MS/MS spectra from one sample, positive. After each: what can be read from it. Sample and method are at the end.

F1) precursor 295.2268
69.0699   28.32 <C5H9+>
81.0699   26.20 <C6H9+>
83.0855   28.98 <C6H11+>
93.0699   20.46 <C7H9+>
95.0855   53.37 <C7H11+>
97.0648   34.30 <C6H9O+>
99.0440   25.63 <C5H7O2+>
107.0855   32.64 <C8H11+>
109.1011   100.00 <C8H13+>
111.0804   23.62 <C7H11O+>
119.0855   19.74 <C9H11+>
121.1011   30.52
123.0804   60.64
123.1168   32.81
125.0961   27.10
135.1168   22.00 <C10H15+>
137.0961   37.92
149.1325   47.83 <C11H17+>
151.1118   18.75 <C10H15O+>
202.0777   21.42
277.2162   35.06 <C18H29O2+ loss of H2O>
295.2268   37.01 <precursor>
Call: Level 3: related to FA 18:4, with +H2O (+18.0106 Da). That gives C18H31O3+. The link is tentative. Retention 542 s.

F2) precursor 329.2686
57.0699   20.87 <C4H9+>
67.0542   38.65 <C5H7+>
69.0699   50.68 <C5H9+>
71.0855   20.58 <C5H11+>
81.0699   66.26 <C6H9+>
83.0855   55.42 <C6H11+>
93.0698   24.82 <C7H9+>
95.0855   58.59 <C7H11+>
97.0647   35.45 <C6H9O+>
97.1011   50.54 <C7H13+>
107.0855   34.13 <C8H11+>
109.1011   48.39 <C8H13+>
121.1011   100.00
123.1167   39.53
135.1168   84.13 <C10H15+>
137.1324   28.56 <C10H17+>
149.1325   41.38 <C11H17+>
163.1481   19.90 <C12H19+>
202.0777   49.63
219.2107   97.07 <C16H27+>
237.2212   80.18 <C16H29O+ loss of C3H8O3>
311.2580   37.57 <C19H35O3+ loss of H2O>
Call: The ion is C19H37O4+. Likely class: Glycerolipids. Estimated probability 1.00. Retention 544 s.

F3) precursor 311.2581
55.0542   17.41 <C4H7+>
57.0335   18.13 <C3H5O+>
67.0542   18.80 <C5H7+>
69.0699   52.29 <C5H9+>
81.0699   42.60 <C6H9+>
83.0855   51.76 <C6H11+>
93.0699   21.03 <C7H9+>
95.0855   52.59 <C7H11+>
97.0648   28.78 <C6H9O+>
97.1012   30.10 <C7H13+>
107.0855   24.12 <C8H11+>
109.1011   61.08 <C8H13+>
111.0804   22.31 <C7H11O+>
113.0596   17.92 <C6H9O2+>
121.1011   40.16
123.0804   54.15
125.0961   22.77
135.1168   25.20 <C10H15+>
149.1325   18.58 <C11H17+>
202.0777   44.04
275.2006   17.65
311.2581   100.00 <precursor>
Call: The ion is C19H35O3+. Estimated probability 1.00. Retention 545 s.

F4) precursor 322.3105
55.0542   0.80
69.0699   1.50 <C5H9+>
72.0808   15.88 <C4H10N+>
81.0699   0.88
83.0856   1.10 <C6H11+>
86.0964   8.01 <C5H12N+>
95.0855   2.21 <C7H11+>
97.0648   1.14 <C6H9O+>
97.1011   0.97
99.0440   1.28
109.1012   1.24 <C8H13+>
111.0804   0.85
123.0804   1.03
137.0962   0.88
196.2060   4.50 <C13H26N+>
199.1693   4.19
202.0777   5.58
210.2216   24.79 <C14H28N+>
236.2372   1.88 <C16H30N+ loss of C5H10O>
273.1851   1.22
291.1955   2.46
322.3105   100.00 <precursor>
Call: The ion is C21H40NO+. Estimated probability 0.98. Retention 546 s.

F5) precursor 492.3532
60.0444   54.15 <C2H6NO+>
81.0699   10.27 <C6H9+>
85.0284   18.29 <C4H5O2+>
95.0855   19.37 <C7H11+>
97.0648   14.93 <C6H9O+>
99.0440   14.09 <C5H7O2+>
102.0549   13.51 <C4H8NO2+>
109.1011   11.36 <C8H13+>
113.0233   19.87 <C5H5O3+>
155.0339   16.75 <C7H7O4+>
173.0445   16.20 <C7H9O5+>
202.0777   19.07
254.2842   11.84 <C17H36N+>
266.2842   14.81 <C18H36N+>
284.2948   100.00 <C18H38NO+>
302.3054   90.97 <C18H40NO2+>
326.3054   26.78 <C20H40NO2+>
344.3161   16.31 <C20H42NO3+>
367.3082   17.48
456.3321   21.26 <C25H46NO6+ loss of 2 H2O>
474.3426   20.24 <C25H48NO7+ loss of H2O>
492.3531   94.68 <precursor>
Call: Likely formula C25H49NO8 ([M+H]+, ion C25H50NO8+). Estimated probability 0.83. Retention 546 s.

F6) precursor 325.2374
67.0542   33.35 <C5H7+>
69.0698   30.79 <C5H9+>
71.0855   52.25 <C5H11+>
81.0699   61.33 <C6H9+>
83.0855   33.76 <C6H11+>
93.0698   34.96 <C7H9+>
95.0855   100.00 <C7H11+>
97.0647   34.30 <C6H9O+>
99.0804   59.08 <C6H11O+>
107.0855   40.21 <C8H11+>
109.1011   83.64 <C8H13+>
111.0804   33.54 <C7H11O+>
121.1011   56.74
123.0803   66.02
123.1167   32.91
125.0960   50.29
127.1116   32.62 <C8H15O+>
135.1167   39.55 <C10H15+>
141.0909   64.50 <C8H13O2+>
202.0777   73.29
251.2005   32.81 <C16H27O2+ loss of C3H6O2>
325.2369   64.94 <precursor>
Call: The ion is C19H33O4+. Estimated probability 1.00. Retention 546 s.

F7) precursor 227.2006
69.0699   70.51 <C5H9+>
81.0699   39.92 <C6H9+>
83.0855   38.01 <C6H11+>
85.0648   25.27 <C5H9O+>
93.0699   18.14 <C7H9+>
95.0855   93.85 <C7H11+>
97.1012   15.09 <C7H13+>
99.0804   15.38 <C6H11O+>
107.0855   43.31 <C8H11+>
109.0647   21.18 <C7H9O+>
109.1012   94.87 <C8H13+>
111.1168   14.87 <C8H15+>
121.1011   85.45
123.0804   60.74
123.1168   44.09
135.1168   47.97
149.0961   22.09
149.1325   54.98 <C11H17+ loss of C3H10O2>
151.1481   100.00 <C11H19+ loss of C3H8O2>
169.0860   26.71
191.1795   67.97 <C14H23+ loss of 2 H2O>
202.0777   33.76
Call: Likely formula C14H26O2 ([M+H]+, ion C14H27O2+). Estimated probability 0.94. Retention 548 s.

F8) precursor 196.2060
55.0543   17.15 <C4H7+>
56.0495   2.71 <C3H6N+>
67.0542   9.33 <C5H7+>
69.0699   12.20 <C5H9+>
81.0699   14.12 <C6H9+>
83.0855   13.15 <C6H11+>
95.0855   16.24 <C7H11+>
96.0524   1.63
97.1011   6.55 <C7H13+ loss of C6H13N>
109.1012   6.32 <C8H13+ loss of C5H13N>
122.1045   2.02
123.0804   2.05
123.1168   1.79
136.1202   1.63
137.0961   3.15
138.0995   3.74
154.0863   1.47
168.0737   5.16
172.9895   8.04
178.1306   1.52
191.0001   2.83
196.2060   100.00 <precursor>
Call: The ion is C13H26N+. Estimated probability 1.00. Retention 550 s.

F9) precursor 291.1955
81.0699   8.08 <C6H9+>
93.0698   9.58 <C7H9+>
95.0855   10.97 <C7H11+>
105.0698   7.59 <C8H9+>
107.0855   11.18 <C8H11+>
109.1011   8.56 <C8H13+>
119.0855   10.15 <C9H11+>
121.1011   7.88
123.0804   8.00
133.1011   13.93 <C10H13+>
135.0804   8.39 <C9H11O+>
145.1012   10.10 <C11H13+>
147.0805   9.90 <C10H11O+>
149.0961   7.15 <C10H13O+>
157.1012   7.08 <C12H13+>
161.0961   28.44 <C11H13O+>
175.1117   8.20
202.0777   6.95
245.1900   27.25 <C17H25O+ loss of CH2O2>
255.1744   7.67 <C18H23O+ loss of 2 H2O>
273.1849   100.00 <C18H25O2+ loss of H2O>
291.1953   15.89 <precursor>
Call: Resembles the [M+H-2H2O]+ spectrum of FA 18:2;O3 (m/z 293.2111); the precursor differs by -H2. Ion formula C18H27O3+. Treat the relationship as a lead only. Retention 552 s.

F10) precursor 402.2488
83.0855   17.80 <C6H11+>
95.0855   22.18 <C7H11+>
97.0647   26.00 <C6H9O+>
99.0440   22.68 <C5H7O2+>
107.0854   16.63 <C8H11+>
109.0647   41.87 <C7H9O+>
109.1011   24.35 <C8H13+>
111.0804   15.33 <C7H11O+>
113.0596   19.57 <C6H9O2+>
121.1011   18.47
123.0804   37.23
123.1168   18.13
125.0597   36.21 <C7H9O2+>
125.0960   23.93
151.0753   17.27 <C9H11O2+>
153.0546   18.80 <C8H9O3+>
185.0808   100.00 <C9H13O4+>
202.0777   55.37
203.1279   16.66 <C10H19O4+>
265.1797   18.77 <C16H25O3+>
303.1591   22.11 <C18H23O4+ loss of C2H13NO3>
335.1853   30.40 <C19H27O5+ loss of CH9NO2>
Call: Likely formula C20H32O7 ([M+NH4]+, ion C20H36NO7+). Estimated probability 0.99. Retention 553 s.

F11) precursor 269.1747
69.0699   20.14 <C5H9+>
81.0699   19.73 <C6H9+>
83.0855   21.80 <C6H11+>
95.0855   32.57 <C7H11+>
97.0648   25.46 <C6H9O+>
107.0855   24.60 <C8H11+>
109.0647   16.70 <C7H9O+>
109.1011   58.20 <C8H13+>
113.0596   21.57 <C6H9O2+>
121.1011   28.98
123.0804   50.24
123.1168   28.91
125.0961   22.97
137.0960   28.86
139.0753   16.89 <C8H11O2+>
149.1325   19.13 <C11H17+>
165.0911   21.22 <C10H13O2+>
191.1430   26.39 <C13H19O+ loss of C2H6O3>
195.1379   100.00 <C12H19O2+ loss of C3H6O2>
202.0777   24.87
251.2006   22.99
269.1746   19.52 <precursor>
Call: The ion is C15H25O4+. Estimated probability 0.99. Retention 554 s.

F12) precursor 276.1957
57.0699   18.09 <C4H9+>
133.1012   3.96
159.1168   4.22 <C12H15+>
161.0961   100.00 <C11H13O+>
173.1325   4.59 <C13H17+>
175.1118   10.48 <C12H15O+>
177.1273   5.80 <C12H17O+ loss of C5H9NO>
183.1168   3.98
189.1273   4.70 <C13H17O+ loss of C4H9NO>
189.1638   5.77 <C14H21+ loss of C3H5NO2>
199.1481   3.86
202.0777   11.21
203.1066   29.61 <C13H15O2+ loss of C4H11N>
203.1794   4.46 <C15H23+ loss of C2H3NO2>
213.1637   5.32 <C16H21+ loss of CH5NO2>
217.1587   32.52 <C15H21O+ loss of C2H5NO>
220.1332   22.58 <C13H18NO2+ loss of C4H8>
231.1743   14.33 <C16H23O+ loss of CH3NO>
233.1900   6.04 <C16H25O+ loss of HNCO>
234.1852   43.58 <C15H24NO+ loss of C2H2O>
259.1693   23.35 <C17H23O2+ loss of NH3>
276.1958   36.28 <precursor>
Call: The ion is C17H26NO2+. Estimated probability 0.98. Retention 555 s.

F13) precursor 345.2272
55.0542   9.61 <C4H7+>
67.0542   5.72 <C5H7+>
69.0335   4.98 <C4H5O+>
69.0698   4.47 <C5H9+>
81.0699   5.06 <C6H9+>
83.0855   15.71 <C6H11+>
93.0698   4.70 <C7H9+>
95.0855   4.48 <C7H11+>
97.1011   53.86 <C7H13+>
107.0854   20.74 <C8H11+>
109.1012   4.30 <C8H13+>
123.0416   8.37
125.0960   96.04
135.0804   17.09 <C9H11O+>
143.1067   5.65 <C8H15O2+>
153.0910   21.45 <C9H13O2+>
157.1223   11.93 <C9H17O2+>
171.1015   13.48 <C9H15O3+>
185.1170   9.11 <C10H17O3+>
189.1121   17.16 <C9H17O4+>
202.0777   35.35
203.1277   100.00 <C10H19O4+>
Call: Likely formula C18H32O6 ([M+H]+, ion C18H33O6+). Estimated probability 0.97. Retention 558 s.

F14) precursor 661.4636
81.0699   2.37 <C6H9+>
95.0855   4.64 <C7H11+>
97.0647   6.59
99.0440   4.41 <C5H7O2+>
109.1011   2.94 <C8H13+>
113.0597   3.26 <C6H9O2+>
123.0416   6.67 <C5H6F3+>
123.0804   5.02
124.1120   2.93 <C8H14N+>
137.0571   2.81 <C6H8F3+>
152.1070   2.62 <C9H14NO+>
169.1335   2.29 <C9H17N2O+>
170.1175   2.90 <C9H16NO2+>
181.0833   2.63 <C8H12F3O+>
187.1439   2.31 <C9H19N2O2+>
197.0784   3.13 <C8H12F3O2+>
202.0777   6.11
226.1438   3.15
261.1808   2.56
313.2737   11.61
499.4106   35.47
661.4631   100.00 <precursor>
Call: Formula only (level 4): C31H64F3N4O5P, [M+H]+. Retention 565 s.

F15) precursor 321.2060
69.0699   24.15 <C5H9+>
71.0855   20.96 <C5H11+>
81.0699   22.08 <C6H9+>
83.0855   21.85 <C6H11+>
93.0698   22.44 <C7H9+>
95.0855   37.11 <C7H11+>
97.0648   24.76 <C6H9O+>
99.0804   21.84 <C6H11O+>
107.0855   22.79 <C8H11+>
109.1011   55.32 <C8H13+>
111.0804   22.50 <C7H11O+>
113.0596   20.74 <C6H9O2+>
121.1011   29.69
123.0804   42.38
123.1168   22.22
163.0754   23.45 <C10H11O2+>
191.1066   98.44 <C12H15O2+>
202.0777   39.97
205.1223   22.14 <C13H17O2+>
261.1848   26.32 <C17H25O2+ loss of C2H4O2>
289.1799   89.26 <C18H25O3+ loss of CH4O>
321.2042   100.00 <precursor>
Call: The ion is C19H29O4+. Estimated probability 1.00. Retention 565 s.

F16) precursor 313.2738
57.0335   15.52 <C3H5O+>
57.0699   38.09 <C4H9+>
69.0699   19.12 <C5H9+>
71.0855   40.80 <C5H11+>
81.0699   23.77 <C6H9+>
83.0855   30.00 <C6H11+>
85.1012   22.51 <C6H13+>
95.0855   42.50 <C7H11+>
97.0647   12.37 <C6H9O+>
97.1012   11.80 <C7H13+>
107.0855   15.05 <C8H11+>
109.1011   55.37 <C8H13+>
121.1012   14.67
123.0416   16.19
123.0804   12.40
123.1168   22.85
135.1168   11.33 <C10H15+>
181.0835   33.25
183.0627   12.81
202.0777   35.69
295.2269   11.31
313.2738   100.00 <precursor>
Call: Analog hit: FA 18:1 | [M+H]+ | delta +30.0106 | +CH2O. So [M+H]+ of C19H36O3. The link is tentative. Retention 565 s.

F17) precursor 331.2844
57.0699   83.89 <C4H9+>
69.0698   54.44 <C5H9+>
71.0855   63.38 <C5H11+>
81.0699   65.14 <C6H9+>
83.0855   53.81 <C6H11+>
85.1012   37.38 <C6H13+>
95.0855   100.00 <C7H11+>
97.0647   75.34 <C6H9O+>
99.0440   35.35 <C5H7O2+>
101.0596   43.12 <C5H9O2+>
107.0855   41.58 <C8H11+>
109.0648   56.35 <C7H9O+>
109.1011   85.50 <C8H13+>
111.0440   39.67 <C6H7O2+>
113.0596   60.25 <C6H9O2+>
121.1011   48.39
123.0804   63.38
123.1167   48.34
137.0960   42.60
169.0859   72.90
202.0777   91.16
313.2737   60.64 <C19H37O3+ loss of H2O>
Call: The ion is C19H39O4+. Estimated probability 1.00. Retention 566 s.

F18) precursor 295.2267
69.0699   21.88 <C5H9+>
81.0699   14.76 <C6H9+>
83.0855   16.20 <C6H11+>
85.0648   13.21 <C5H9O+>
95.0855   32.37 <C7H11+>
97.0648   17.57 <C6H9O+>
99.0440   13.24 <C5H7O2+>
107.0855   19.97 <C8H11+>
109.0647   13.57 <C7H9O+>
109.1011   44.68 <C8H13+>
119.0855   12.31 <C9H11+>
121.1011   23.21
123.0804   27.51
123.1168   23.12
135.1168   16.74 <C10H15+>
137.0961   22.95
149.1325   21.18 <C11H17+>
161.1324   15.20 <C12H17+>
191.1794   24.50 <C14H23+>
202.0777   12.56
277.2162   22.58 <C18H29O2+ loss of H2O>
295.2267   100.00 <precursor>
Call: The ion is C18H31O3+. Estimated probability 1.00. Retention 566 s.

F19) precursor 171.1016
43.0178   37.41 <C2H3O+>
46.0651   34.48
55.0542   20.11 <C4H7+>
57.0335   15.20 <C3H5O+>
69.0699   22.96 <C5H9+>
72.0444   31.49
81.0699   10.77 <C6H9+ loss of C3H6O3>
83.0855   37.25 <C6H11+ loss of C3H4O3>
89.0709   59.60
93.0698   23.89 <C7H9+ loss of C2H6O3>
95.0855   9.29 <C7H11+ loss of C2H4O3>
97.0648   22.58 <C6H9O+ loss of C3H6O2>
97.1011   9.36 <C7H13+ loss of C2H2O3>
107.0855   15.50 <C8H11+ loss of CH2O2 + H2O>
109.0647   9.96 <C7H9O+ loss of C2H6O2>
111.0440   22.68 <C6H7O2+ loss of C3H8O>
111.0804   100.00 <C7H11O+ loss of C2H4O2>
113.0597   48.51 <C6H9O2+ loss of C3H6O>
125.0961   45.31
153.0910   25.42 <C9H13O2+ loss of H2O>
156.0932   18.32
171.1016   29.37 <precursor>
Call: Likely formula C9H14O3 ([M+H]+, ion C9H15O3+). Estimated probability 1.00. Retention 567 s.
Structure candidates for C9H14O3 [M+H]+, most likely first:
- 3-Hexenyl pyruvate, CCC=CCCOC(=O)C(C)=O 0.13
- something else 0.87

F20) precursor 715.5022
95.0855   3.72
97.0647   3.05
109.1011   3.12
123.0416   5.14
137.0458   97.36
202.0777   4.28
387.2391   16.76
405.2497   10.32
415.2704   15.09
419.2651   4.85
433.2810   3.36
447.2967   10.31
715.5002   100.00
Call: No annotation. Retention 568 s.

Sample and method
Source given for the study: environmental samples
This injection: extract: PPL solid-phase extraction; method: laboratory 19; material: algae extract
Title: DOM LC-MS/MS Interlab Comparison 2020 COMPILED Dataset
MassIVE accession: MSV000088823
